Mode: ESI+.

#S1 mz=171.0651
strong (>30%): 95.0496 [C6H7O+ (loss of C2H4O3)] 125.0599 [C7H9O2+ (loss of CH2O2)] 111.0444 [C6H7O2+ (loss of C2H4O2)] 153.0909 148.9771 139.0390 [C7H7O3+ (loss of CH4O)] 111.0807 109.0651 [C7H9O+ (loss of CH2O3)] 89.0715 81.0704 [C6H9+ (loss of C2H2O4)] 97.0652 [C6H9O+ (loss of C2H2O3)] 83.0497 [C5H7O+ (loss of C3H4O3)]
medium (5-30%): 99.0444 [C5H7O2+ (loss of C3H4O2)] 127.0758 [C7H11O2+ (loss of CO2)]
-> Ion formula C8H11O4+; adduct and structure open. RT = 35 s

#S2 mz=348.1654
strong (>30%): 151.0753 [C9H11O2+ (loss of C6H15NO6)]
medium (5-30%): 85.0290 [C4H5O2+] 152.0786 145.0497 [C6H9O4+] 169.0878
weak (<5%): 127.0409 97.0300 119.0505
-> Tentative: Homovanillyl alcohol 4-O-glucoside (C15H22O8, [M+NH4]+), COc1cc(CCO)ccc1OC1OC(CO)C(O)C(O)C1O, or a close isomer. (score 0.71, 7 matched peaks). RT = 66 s

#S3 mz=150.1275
strong (>30%): 91.0547 [C7H7+ (loss of C3H9N)] 119.0857 [C9H11+ (loss of CH5N)]
medium (5-30%): 150.1277 [C10H16N+ (precursor)] 123.0805 92.0579 120.0890
weak (<5%): 105.0702
-> Ion formula C10H16N+; adduct and structure open. RT = 94 s

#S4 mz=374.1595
strong (>30%): 222.1122 [C12H16NO3+ (loss of C8H8O3)] 123.0442 [C7H7O2+] 150.0913 [C9H12NO+]
medium (5-30%): 204.1020 [C12H14NO2+ (loss of C8H10O4)] 137.0598 [C8H9O2+] 223.1192 177.0909 [C11H13O2+ (loss of C9H11NO4)] 205.0494 [C11H9O4+ (loss of C9H15NO2)] 175.0779 356.1556 177.0549 [C10H9O3+ (loss of C10H15NO3)] 151.0391 [C8H7O3+] 222.0812 234.1127 [C13H16NO3+ (loss of C7H8O3)]
-> Ion C20H24NO6+, likely [M+H]+ of C20H23NO6; structure open. RT = 125 s

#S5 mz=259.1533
strong (>30%): 223.1327 [C13H19O3+ (loss of 2 H2O)] 205.1223 [C13H17O2+ (loss of 3 H2O)] 111.0807 [C7H11O+ (loss of C6H12O4)] 97.0652 [C6H9O+ (loss of C7H14O4)] 139.0753 [C8H11O2+ (loss of C5H12O3)] 99.0445 [C5H7O2+ (loss of C8H16O3)] 177.1273 [C12H17O+ (loss of CH6O4)] 241.1434 [C13H21O4+ (loss of H2O)] 127.0755 [C7H11O2+ (loss of C6H12O3)] 259.1518 [C13H23O5+ (precursor)]
medium (5-30%): 163.1115 [C11H15O+ (loss of C2H8O4)] 159.1169 [C12H15+ (loss of CH8O5)] 187.1116 [C13H15O+ (loss of H8O4)] 145.1012 [C11H13+ (loss of C2H10O5)]
-> Ion formula C13H23O5+; adduct and structure open. RT = 128 s

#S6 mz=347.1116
strong (>30%): 151.0389 [C8H7O3+ (loss of C10H12O4)] 123.0442 [C7H7O2+] 195.0652 [C10H11O4+ (loss of C8H8O3)] 139.0389 [C7H7O3+]
medium (5-30%): 177.0546 [C10H9O3+ (loss of C8H10O4)] 209.1169 175.0754 [C11H11O2+ (loss of C7H8O5)] 147.0439 [C9H7O2+] 303.0865 [C16H15O6+ (loss of C2H4O)] 191.0700 [C11H11O3+ (loss of C7H8O4)] 267.1586 167.0703 [C9H11O3+ (loss of C9H8O4)] 165.0569 173.0598 [C11H9O2+ (loss of C7H10O5)]
-> Ion C18H19O7+, likely [M+H]+ of C18H18O7; structure open. RT = 139 s

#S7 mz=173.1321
strong (>30%): 173.1324 [C13H17+ (precursor)] 95.0859 [C7H11+ (loss of C6H6)] 131.0855 [C10H11+ (loss of C3H6)] 119.0871 133.1011
medium (5-30%): 113.0964 145.1029 151.0696 81.0704 [C6H9+ (loss of C7H8)] 109.1015 [C8H13+ (loss of C5H4)] 93.0703 [C7H9+ (loss of C6H8)] 105.0702 [C8H9+ (loss of C5H8)] 137.0979 142.0664
-> Ion formula C13H17+; adduct and structure open. RT = 156 s

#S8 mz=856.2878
strong (>30%): 181.0494 [C9H9O4+] 151.0389 [C8H7O3+]
medium (5-30%): 182.0528 185.0806 [C9H13O4+] 199.0599 [C9H11O5+] 325.0910 [C15H17O8+] 169.0494 [C8H9O4+] 343.1020 [C15H19O9+]
weak (<5%): 295.0806 313.0909 155.0703 81.0341 152.0423
-> Ion C38H50NO21+, likely [M+NH4]+ of C38H46O21; structure open. RT = 173 s.
Chance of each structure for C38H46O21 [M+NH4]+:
  COc1cc(C(=O)OCC2OC(Oc3cc(OC)c(OC)c(OC)c3)C(O)C(O)C2O)ccc1OC1OC(COC(=O)c2cc(OC)c(O)c(OC)c2)C(O)C(O)C1O (in silico) (0.11)
  none of these (0.89)

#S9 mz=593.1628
strong (>30%): 151.0389 [C8H7O3+] 139.0389 [C7H7O3+] 289.0701 [C15H13O6+] 303.0858 [C16H15O6+] 123.0442 [C7H7O2+] 291.0858 [C15H15O6+] 441.1172 [C23H21O9+ (loss of C8H8O3)] 301.0703 [C16H13O6+]
medium (5-30%): 165.0544 [C9H9O3+] 304.0894 442.1203 290.0737 152.0423 145.0878
-> Ion C31H29O12+, likely [M+H]+ of C31H28O12; structure open. Class: Flavonoids. RT = 177 s.
Chance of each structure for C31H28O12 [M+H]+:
  8,8'-Methylenebiscatechin, Oc1ccc(C2Oc3c(Cc4c(O)cc(O)c5c4OC(c4ccc(O)c(O)c4)C(O)C5)c(O)cc(O)c3CC2O)cc1O (0.10)
  Oc1ccc(C2Oc3cc(O)c(Cc4c(O)cc(O)c5c4OC(c4ccc(O)c(O)c4)C(O)C5)c(O)c3CC2O)cc1O (0.09)
  Oc1ccc(C2Oc3cc(O)c(Cc4c(O)cc5c(c4O)CC(O)C(c4ccc(O)c(O)c4)O5)c(O)c3CC2O)cc1O (0.08)
  none of these (0.73)

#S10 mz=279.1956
strong (>30%): 107.0495 [C7H7O+ (loss of C10H20O2)] 133.0648 [C9H9O+ (loss of C8H18O2)] 109.0651 [C7H9O+ (loss of C10H18O2)] 187.1117 147.0804 [C10H11O+ (loss of C7H16O2)]
medium (5-30%): 127.1119 [C8H15O+ (loss of C9H12O2)] 175.1117 [C12H15O+ (loss of C5H12O2)] 107.0859 [C8H11+ (loss of C9H16O3)] 211.0755 155.1065 [C9H15O2+ (loss of C8H12O)] 181.0496 121.0650 [C8H9O+ (loss of C9H18O2)] 161.0960 [C11H13O+ (loss of C6H14O2)] 81.0705 [C6H9+ (loss of C11H18O3)]
-> Ion formula C17H27O3+; adduct and structure open. RT = 195 s

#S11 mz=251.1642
strong (>30%): 211.1326 [C12H19O3+ (loss of C3H4)] 93.0704 [C7H9+ (loss of C8H14O3)] 233.1535 [C15H21O2+ (loss of H2O)] 153.0909 251.1639 [C15H23O3+ (precursor)] 107.0859 [C8H11+ (loss of C7H12O3)] 121.0649 [C8H9O+ (loss of C7H14O2)] 95.0859 [C7H11+ (loss of C8H12O3)] 81.0704 [C6H9+ (loss of C9H14O3)] 111.0443 [C6H7O2+ (loss of C9H16O)] 135.0805 83.0497 [C5H7O+ (loss of C10H16O2)] 109.0651 [C7H9O+ (loss of C8H14O2)] 133.1012
-> Ion formula C15H23O3+; adduct and structure open. RT = 253 s

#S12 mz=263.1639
strong (>30%): 163.1116 [C11H15O+ (loss of C5H8O2)] 193.0858 [C11H13O3+ (loss of C5H10)] 151.0753 [C9H11O2+ (loss of C7H12O)] 99.0455 263.1633 [C16H23O3+ (precursor)] 133.0648 [C9H9O+ (loss of C7H14O2)] 205.1254 123.0441 [C7H7O2+ (loss of C9H16O)] 95.0496 [C6H7O+ (loss of C10H16O2)] 107.0870
medium (5-30%): 81.0704 [C6H9+ (loss of C10H14O3)] 121.1013 109.0663 119.0872
-> Ion C16H23O3+, likely [M+H]+ of C16H22O3; structure open. RT = 257 s

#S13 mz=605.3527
strong (>30%): 189.1120 [C9H17O4+] 125.0962 227.1275 [C12H19O4+] 97.1016 [C7H13+] 109.1015 [C8H13+] 173.1173 [C9H17O3+] 245.1423 95.0860 [C7H11+]
medium (5-30%): 107.0858 [C8H11+] 369.2269 [C20H33O6+] 445.2433 [C22H37O9+ (loss of C8H16O3)] 387.2378 [C20H35O7+] 123.0807 83.0861 [C6H11+]
-> Best ion formula, uncertain: C30H53O12+. RT = 276 s

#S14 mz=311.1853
strong (>30%): 209.1171 [C12H17O3+ (loss of C5H10O2)] 237.1118 [C13H17O4+ (loss of C4H10O)]
medium (5-30%): 155.1065 [C9H15O2+ (loss of C8H12O3)] 127.1118 [C8H15O+ (loss of C9H12O4)] 255.1222 [C13H19O5+ (loss of C4H8)] 210.1204 95.0859 [C7H11+] 293.2108 238.1153 99.0444 [C5H7O2+] 81.0704 [C6H9+] 109.1015 [C8H13+] 93.0703 [C7H9+] 107.0858 [C8H11+]
-> Best ion formula, uncertain: C17H27O5+. RT = 277 s

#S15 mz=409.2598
strong (>30%): 409.2581 [C23H37O6+ (precursor)] 99.0445 [C5H7O2+] 107.0859 [C8H11+] 95.0860 [C7H11+] 81.0705 [C6H9+]
medium (5-30%): 125.0962 123.0807 93.0704 [C7H9+] 109.1028 109.0651 [C7H9O+] 205.1254 121.1029 149.0981 223.1326 [C13H19O3+ (loss of C10H18O3)]
-> Ion C23H37O6+; neutral C23H36O6, RDBE 6; structure open. RT = 278 s

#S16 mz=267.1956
strong (>30%): 267.1995 249.1847 [C16H25O2+ (loss of H2O)] 81.0705 [C6H9+ (loss of C10H18O3)] 95.0860 [C7H11+ (loss of C9H16O3)] 109.1027 107.0858 [C8H11+ (loss of C8H16O3)] 93.0704 [C7H9+ (loss of C9H18O3)] 121.1028 99.0445 151.1117 [C10H15O+ (loss of C6H12O2)] 133.1013
medium (5-30%): 119.0857 [C9H11+ (loss of C7H16O3)] 111.0820 225.1848
-> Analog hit: a known compound | CC1=C(CCC(C)CC(=O)O)C2(C)CCCC(C)(C)C2C(=O)C1 | [M+H]+ | delta -54.0470 | -C4H6. Ion C16H27O3+, neutral C16H26O3. The scaffold is a hypothesis. RT = 285 s

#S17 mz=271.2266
strong (>30%): 95.0859 [C7H11+ (loss of C9H20O3)] 217.1949 [C16H25+ (loss of 3 H2O)] 81.0704 [C6H9+ (loss of C10H22O3)] 109.1014 [C8H13+ (loss of C8H18O3)] 83.0861 [C6H11+ (loss of C10H20O3)] 97.1016 [C7H13+ (loss of C9H18O3)] 235.2054 [C16H27O+ (loss of 2 H2O)] 133.1012 135.1167 [C10H15+ (loss of C6H16O3)] 121.1012 123.1169 [C9H15+ (loss of C7H16O3)] 111.1171 [C8H15+ (loss of C8H16O3)] 271.2271 [C16H31O3+ (precursor)]
medium (5-30%): 147.1167 [C11H15+ (loss of C5H16O3)]
-> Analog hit: 8-hydroxy-8-(3-octyloxiran-2-yl)octanoic acid | CCCCCCCCC1OC1C(O)CCCCCCC(=O)O | [M+H]+ | delta -44.0262 | -C2H4O. That gives C16H30O3 ([M+H]+). Treat the relationship as a lead only. RT = 314 s

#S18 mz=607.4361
strong (>30%): 607.4356 [C39H59O5+ (precursor)]
medium (5-30%): 589.4247 [C39H57O4+ (loss of H2O)] 95.0859 [C7H11+] 107.0858 [C8H11+] 109.1015 [C8H13+] 81.0704 [C6H9+] 119.0857 [C9H11+] 121.1013 105.0702 [C8H9+] 590.4283 137.1324 [C10H17+] 435.3257 [C30H43O2+ (loss of C9H16O3)] 93.0703 [C7H9+] 133.1012
-> Level 4: C39H59O5+. RT = 343 s

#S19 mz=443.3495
strong (>30%): 95.0860 [C7H11+] 81.0705 [C6H9+] 109.1015 [C8H13+] 133.1029 121.1014 107.0871 83.0860 [C6H11+] 425.3411 [C29H45O2+ (loss of H2O)] 135.1168 [C10H15+] 93.0704 [C7H9+] 145.1012 [C11H13+] 147.1187 97.1027 123.1170 [C9H15+]
-> Level 3: related to the [M+H-H2O]+ ion of cholestan-6-oxo-3,5-diol (LMST01010126), CC(C)CCCC(C)C1CCC2C3CC(=O)C4(O)CC(O)CCC4(C)C3CCC12C, with +C2H2O (+42.0106 Da). Ion formula C29H47O3+. The formula is firmer than the structure. RT = 345 s

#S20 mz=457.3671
strong (>30%): 95.0860 [C7H11+] 81.0704 [C6H9+] 109.1015 [C8H13+] 421.3470 [C30H45O+ (loss of 2 H2O)] 121.1013 83.0861 [C6H11+] 107.0871 123.1170 [C9H15+] 135.1168 [C10H15+] 439.3588 [C30H47O2+ (loss of H2O)] 119.0872 93.0704 [C7H9+] 147.1167 [C11H15+] 111.0820
-> Ion formula C30H49O3+; adduct and structure open. RT = 350 s

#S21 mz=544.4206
strong (>30%): 227.1277 [C12H19O4+] 81.0704 [C6H9+] 95.0860 [C7H11+] 95.0496 [C6H7O+] 109.0651 [C7H9O+] 339.2892 [C21H39O3+] 125.0978 109.1015 [C8H13+] 245.1421 [C15H19NO2+•] 207.1015 [C12H15O3+] 97.1017 [C7H13+] 509.3830 [C30H53O6+ (loss of H2O + NH3)] 99.0456 83.0861 [C6H11+]
-> Ion formula C30H58NO7+; adduct and structure open. RT = 351 s

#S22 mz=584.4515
strong (>30%): 153.0910 81.0705 [C6H9+] 95.0860 [C7H11+] 109.1014 [C8H13+] 107.0860 [C8H11+] 89.0602 85.0766 111.0807 [C7H11O+] 109.0651 [C7H9O+] 121.1013 149.0963 101.0600 [C5H9O2+] 93.0704 [C7H9+] 103.0881
-> Ion formula C33H62NO7+; adduct and structure open. RT = 357 s

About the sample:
Listed for the study as a whole: Homo sapiens, environmental samples
Mass spectrometer: Orbitrap (Q-Exactive)
Study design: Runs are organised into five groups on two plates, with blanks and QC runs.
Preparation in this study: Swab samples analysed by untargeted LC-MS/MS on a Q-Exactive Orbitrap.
Material: swab
Repository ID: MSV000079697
